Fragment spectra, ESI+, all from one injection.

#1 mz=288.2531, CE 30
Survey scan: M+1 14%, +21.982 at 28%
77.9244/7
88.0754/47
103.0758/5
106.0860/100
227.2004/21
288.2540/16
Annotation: Lauryl diethanolamide, CCCCCCCCCCCC(=O)N(CCO)CCO or a close isomer (C16H33NO3, [M+H]+). Class: Fatty Acyls. Elutes at 24.7 min.
Fragment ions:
  m/z 288.2540 C16H34NO3+ precursor
  m/z 227.2004 C14H27O2+ (loss of C2H7NO)
  m/z 106.0860 C4H12NO2+
  m/z 103.0758 C5H11O2+
  m/z 88.0754 C4H10NO+
Structure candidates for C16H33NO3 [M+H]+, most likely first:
  Lauryl diethanolamide, CCCCCCCCCCCC(=O)N(CCO)CCO: 0.16
  not listed: 0.84

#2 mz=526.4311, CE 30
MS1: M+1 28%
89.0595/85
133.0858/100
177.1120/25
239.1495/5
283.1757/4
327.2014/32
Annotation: Ion C27H60NO8+, likely [M+NH4]+ of C27H56O8; structure open. Elutes at 24.7 min.
Fragment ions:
  m/z 327.2014 C14H31O8+
Structure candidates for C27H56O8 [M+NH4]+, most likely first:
  CCCCCCCCCCCCCOCCOCCOCCOCCOCCOCCOCCO: 0.19
  CCCCCCCCCCCC(C)OCCOCCOCCOCCOCCOCCOCCO (in silico): 0.10
  not listed: 0.71

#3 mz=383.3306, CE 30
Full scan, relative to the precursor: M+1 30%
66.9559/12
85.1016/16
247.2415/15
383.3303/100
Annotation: Ion formula C27H43O+; adduct and structure open. Elutes at 24.7 min.
Fragment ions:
  m/z 383.3303 C27H43O+ precursor
  m/z 247.2415 C18H31+
  m/z 85.1016 C6H13+

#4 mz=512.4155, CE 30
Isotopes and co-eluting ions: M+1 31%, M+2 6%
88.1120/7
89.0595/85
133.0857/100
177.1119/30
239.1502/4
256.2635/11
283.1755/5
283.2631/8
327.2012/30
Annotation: Ion C26H58NO8+, likely [M+NH4]+ of C26H54O8; structure open. Class: Organooxygen compounds. Elutes at 24.7 min.
Fragment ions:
  m/z 327.2012 C14H31O8+
  m/z 283.1755 C12H27O7+
  m/z 256.2635 C16H34NO+
  m/z 177.1119 C8H17O4+
  m/z 133.0857 C6H13O3+
  m/z 89.0595 C4H9O2+
Structure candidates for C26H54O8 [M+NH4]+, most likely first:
  Dodecylheptaglycol, CCCCCCCCCCCCOCCOCCOCCOCCOCCOCCOCCO: 0.30
  CCCCCCCCCCC(C)OCCOCCOCCOCCOCCOCCOCCO (in silico): 0.05
  not listed: 0.65

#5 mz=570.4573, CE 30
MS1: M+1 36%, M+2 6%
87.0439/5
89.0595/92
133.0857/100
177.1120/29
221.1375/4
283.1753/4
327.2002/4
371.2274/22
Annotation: Ion C29H64NO9+, likely [M+NH4]+ of C29H60O9; structure open. Elutes at 24.7 min.
Fragment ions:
  m/z 371.2274 C16H35O9+
  m/z 327.2002 C14H31O8+
  m/z 283.1753 C12H27O7+
  m/z 221.1375 C10H21O5+
  m/z 177.1120 C8H17O4+
  m/z 133.0857 C6H13O3+
  m/z 89.0595 C4H9O2+
  m/z 87.0439 C4H7O2+
Structure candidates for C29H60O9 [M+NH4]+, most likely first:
  CCCCCCCCCCCC(C)OCCOCCOCCOCCOCCOCCOCCOCCO: 0.26
  CCCCCCCCCCCCCOCCOCCOCCOCCOCCOCCOCCOCCO: 0.14
  CCCCCCCCCCC(CC)OCCOCCOCCOCCOCCOCCOCCOCCO (in silico): 0.04
  CCCCCCC(CCCCCC)OCCOCCOCCOCCOCCOCCOCCOCCO (in silico): 0.03
  not listed: 0.53

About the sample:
Organism or sample type: Caenorhabditis elegans
Instrument: Thermo Orbitrap ID-X Tribrid
Time: day 1 adult
Medium: NGM plates with OP50, 51 mM NaCl
Material: whole worms (day 1 adults)
Genotype: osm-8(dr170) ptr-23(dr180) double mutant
Method: positive mode lipidomics, C18
Sample metadata: sample source: C.Elegans tissue
Data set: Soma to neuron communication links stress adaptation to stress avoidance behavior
